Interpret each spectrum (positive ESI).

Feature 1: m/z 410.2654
1. 87.0403	42
2. 95.0868	163
3. 97.1003	81 C7H13+
4. 98.9844	544 H4O4P+
5. 102.0887	39
6. 105.0638	37
7. 109.1024	131
8. 113.1286	37
9. 116.9964	43
10. 120.0821	40
11. 123.1048	43
12. 127.1531	51
13. 137.1338	72
14. 138.1296	41
15. 139.1522	27
16. 143.0811	40
17. 150.0159	45
18. 151.1476	47 C11H19+
19. 155.0110	1000 C3H8O5P+
20. 155.0778	53
21. 156.0136	69
22. 157.0138	40
23. 169.0247	41
24. 171.0757	41
25. 188.1081	36
26. 207.1764	43
27. 221.2310	31
28. 228.1317	37
29. 229.1585	41 C16H21O+
30. 233.2249	39
31. 239.2133	33
32. 239.2361	223 C16H31O+
33. 239.8431	42
34. 308.9474	40
35. 337.2469	42
Ion formula C19H41NO6P+; adduct and structure open. tR 272 s.

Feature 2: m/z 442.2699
1. 107.0493	131 C7H7O+
2. 149.0598	62 C9H9O2+
3. 205.1344	154 C12H17N2O+
4. 206.1183	1000 C12H16NO2+
5. 207.1211	143
6. 220.1334	72 C13H18NO2+
7. 223.1442	33
8. 276.2071	76 C16H26N3O+
9. 277.1910	94 C16H25N2O2+
10. 294.2183	57 C16H28N3O2+
11. 425.2401	64
12. 426.2445	21
13. 442.2679	122 C25H36N3O4+ (precursor)
C25H36N3O4+; most likely C25H35N3O4 as [M+H]+. No structure assigned. tR 118 s.
Possible structures for C25H35N3O4 [M+H]+ (probability): NCCCCN(CCCNC(=O)CCc1ccc(O)cc1)C(=O)CCc1ccc(O)cc1 (in silico) (11%) | O=C(CCc1ccc(O)cc1)NCCCCNCCCNC(=O)CCc1ccc(O)cc1 (in silico) (5%) | none of these (84%)

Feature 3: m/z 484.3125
1. 86.0960	75 C5H12N+
2. 110.0733	60
3. 127.0867	564 C6H11N2O+
4. 128.0872	65
5. 130.0504	57 C5H8NO3+
6. 130.0654	60 C9H8N+
7. 136.0753	84 C8H10NO+
8. 143.1169	72 C7H15N2O+
9. 155.0820	692 C7H11N2O2+
10. 156.0825	84
11. 169.1349	63
12. 171.1122	78 C8H15N2O2+
13. 181.1016	57 C14H13+
14. 183.1152	59
15. 183.1517	62
16. 184.0794	70
17. 185.1337	72
18. 185.1635	352
19. 186.1684	68
20. 187.1402	113
21. 203.1042	133 C11H13N3O+•
22. 213.1581	136
23. 215.1390	1000 C10H19N2O3+
24. 216.1427	205
25. 223.1102	71
26. 226.1560	86
27. 228.1285	63
28. 236.1252	58
29. 254.1482	104
30. 255.1369	97 C17H19O2+
31. 256.1133	63 C19H14N+
32. 272.1591	408 C12H22N3O4+
33. 273.1051	58
34. 273.1623	146
35. 385.2405	58
36. 481.2520	63
C23H42N5O6+; most likely C23H41N5O6 as [M+H]+. No structure assigned. Class: Polypeptides. tR 115 s.
Possible structures for C23H41N5O6 [M+H]+ (probability): CC(C)CC(NC(=O)C(N)C(C)C)C(=O)NCC(=O)N1CCCC1C(=O)NC(C(=O)O)C(C)C (19%) | CCC(C)C(NC(=O)C(N)C(C)C)C(=O)NCC(=O)N1CCCC1C(=O)NC(C(=O)O)C(C)C (in silico) (4%) | CCC(C)C(N)C(=O)NC(C(=O)NCC(=O)N1CCCC1C(=O)NC(C(=O)O)C(C)C)C(C)C (in silico) (3%) | none of these (74%)

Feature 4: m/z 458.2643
1. 86.0953	74
2. 107.0493	90 C7H7O+
3. 123.0437	127 C7H7O2+
4. 136.0744	62
5. 149.0597	78 C9H9O2+
6. 155.0801	65
7. 157.0962	59 C7H13N2O2+
8. 159.0913	69 C10H11N2+
9. 164.0714	97 C9H10NO2+
10. 165.0557	117
11. 166.0564	59
12. 178.0838	62
13. 183.1096	76
14. 187.1490	85 C14H19+
15. 192.1415	55
16. 197.1328	76 C15H17+
17. 205.1339	164 C12H17N2O+
18. 206.1181	900 C12H16NO2+
19. 207.1207	123
20. 220.1351	92
21. 221.1286	316 C12H17N2O2+
22. 222.0615	68
23. 222.1133	1000 C12H16NO3+
24. 223.1134	138
25. 223.1458	86
26. 236.1268	94 C13H18NO3+
27. 276.2084	84
28. 277.1901	157 C16H25N2O2+
29. 292.2022	65 C16H26N3O2+
30. 293.1868	150 C16H25N2O3+
31. 294.2151	196
32. 310.2152	104 C21H28NO+
33. 441.1975	64
34. 441.2362	198 C25H33N2O5+ loss of NH3
35. 442.2382	74
36. 458.2633	387 C25H36N3O5+ (precursor)
C25H36N3O5+; most likely C25H35N3O5 as [M+H]+. No structure assigned. Class: Phenols. tR 113 s.

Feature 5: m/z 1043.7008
1. 104.1069	34
2. 146.9829	21
3. 184.0746	1000 C12H10NO+
4. 185.0773	51
5. 459.2472	34
6. 496.3383	32
7. 504.3470	20
8. 518.3200	55
9. 519.3242	27
10. 522.3549	376
11. 523.3586	129
12. 544.3353	63
13. 545.3411	31
14. 546.3497	20
15. 1043.7031	75 C52H105N2O14P2+ (precursor)
Ion formula C52H105N2O14P2+; adduct and structure open. tR 222 s.

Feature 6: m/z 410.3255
1. 95.0846	104 C7H11+
2. 105.0710	112
3. 107.0855	100 C8H11+
4. 109.0999	156
5. 121.1016	175 C9H13+
6. 133.1019	112 C10H13+
7. 135.1164	174 C10H15+
8. 145.0997	86
9. 147.1174	179 C11H15+
10. 148.1187	63
11. 149.1331	206 C11H17+
12. 159.1184	137
13. 161.1330	243 C12H17+
14. 167.1077	63
15. 173.1322	109 C13H17+
16. 175.1481	130 C13H19+
17. 181.1226	108 C11H17O2+
18. 187.1483	146 C14H19+
19. 195.1377	93 C12H19O2+
20. 199.1474	95 C15H19+
21. 201.1646	234 C15H21+
22. 207.1391	74
23. 209.1528	129 C13H21O2+
24. 215.1787	299 C16H23+
25. 221.1538	64 C14H21O2+
26. 229.1955	93
27. 243.2106	167
28. 247.1698	66
29. 261.1851	226
30. 263.1989	114
31. 321.2557	90 C24H33+ loss of H11NO4
32. 337.2508	147
33. 355.2636	133
34. 356.2648	85
35. 357.2791	1000 C24H37O2+ loss of 2 H2O + NH3
36. 358.2802	177
Ion formula C24H44NO4+; adduct and structure open. Class: Steroids and steroid derivatives. tR 174 s.
Possible structures for C24H40O4 [M+NH4]+ (probability): Hyodeoxycholic acid, CC(CCC(=O)O)C1CCC2C3CC(O)C4CC(O)CCC4(C)C3CCC12C (22%) | 3beta,4beta-Dihydroxy-5beta-cholan-24-oic acid, CC(CCC(=O)O)C1CCC2C3CCC4C(O)C(O)CCC4(C)C3CCC12C (7%) | Deoxycholic acid, CC(CCC(=O)O)C1CCC2C3CCC4CC(O)CCC4(C)C3CC(O)C12C (3%) | none of these (68%)

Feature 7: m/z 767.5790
1. 127.0790	124
2. 133.1044	124
3. 135.1144	115
4. 147.1169	99 C11H15+
5. 149.1369	139
6. 159.1176	97 C12H15+
7. 175.1528	103
8. 177.1711	92
9. 181.1264	112
10. 185.1373	90
11. 215.1782	115 C16H23+
12. 219.1444	99
13. 225.1591	99
14. 247.1736	155
15. 303.1661	115
16. 309.2576	870 C23H33+
17. 310.2613	173
18. 320.2447	103
19. 337.2501	445
20. 338.2533	191
21. 355.2626	1000 C24H35O2+
22. 356.2657	414
23. 357.2329	110
24. 357.2770	515 C24H37O2+
25. 358.2840	128
26. 359.2887	112
27. 373.1889	99
28. 373.2734	872 C24H37O3+
29. 374.1104	92
30. 374.2762	377
31. 375.2073	169
32. 375.2808	97
33. 377.2270	187 C29H29+
34. 378.2425	135
35. 391.2840	364 C24H39O4+
36. 481.0383	90
Ion formula C48H79O7+; adduct and structure open. Another ion of the same compound would help confirm this. tR 178 s.

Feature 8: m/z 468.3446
1. 84.0809	39
2. 95.0855	36
3. 97.0871	38
4. 97.1028	83
5. 98.9859	248
6. 106.0623	36
7. 107.0716	45
8. 112.1121	47 C7H14N+
9. 124.0222	36
10. 125.1358	39
11. 126.0530	40
12. 133.0860	38
13. 149.0918	43
14. 150.0968	43
15. 151.0963	62
16. 155.0105	134 C3H8O5P+
17. 156.0142	59
18. 156.9650	36
19. 173.0205	79 C3H10O6P+
20. 177.1142	37
21. 184.0769	70
22. 189.1283	82 C13H17O+
23. 239.1498	37
24. 240.2659	38
25. 276.0542	40
26. 283.1721	51
27. 294.3162	1000 C20H40N+
28. 295.3202	440
29. 312.3228	164
30. 313.3243	132
31. 327.3262	61 C21H43O2+
32. 392.2956	121
33. 393.2951	37
34. 425.3090	53
35. 448.3013	82
36. 466.3263	57
Ion formula C23H51NO6P+; adduct and structure open. tR 264 s.

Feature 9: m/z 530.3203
1. 79.0540	70 C6H7+
2. 82.0746	74
3. 104.1068	453 C5H14NO+
4. 121.1003	84 C9H13+
5. 124.9995	167
6. 126.0178	86 C5H4NO3+
7. 141.0800	68
8. 144.0497	72
9. 146.9824	247 C2H5NaO4P+
10. 165.0917	132 C10H13O2+
11. 166.0910	91
12. 176.9903	103
13. 184.0748	1000 C12H10NO+
14. 185.0766	105
15. 195.0019	84 C3H9NaO6P+
16. 195.0842	70
17. 198.0884	70
18. 216.9747	76
19. 237.1446	101 C12H22NaO3+
20. 238.2419	74
21. 240.0948	99
22. 245.2328	80
23. 300.0186	91
24. 313.2768	88
25. 325.2314	80
26. 325.2677	80
27. 337.2107	130
28. 337.2675	95
29. 471.2498	924 C22H41NaO7P+ loss of C3H9N
30. 471.3219	93 C24H49NaO5P+ loss of CHNO2
31. 472.2517	197
32. 473.2492	89
33. 483.2450	158
34. 490.3260	74
35. 514.3164	91
36. 530.3237	202 C25H50NNaO7P+ (precursor)
Ion formula C25H50NNaO7P+; adduct and structure open. Class: Glycerophospholipids. tR 209 s.

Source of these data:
Organism: Mus musculus
Mass spectrometer: impact
Sample: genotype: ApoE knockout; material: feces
Study: ApoE-Knockout Mice Hypoxia Antibiotics
MassIVE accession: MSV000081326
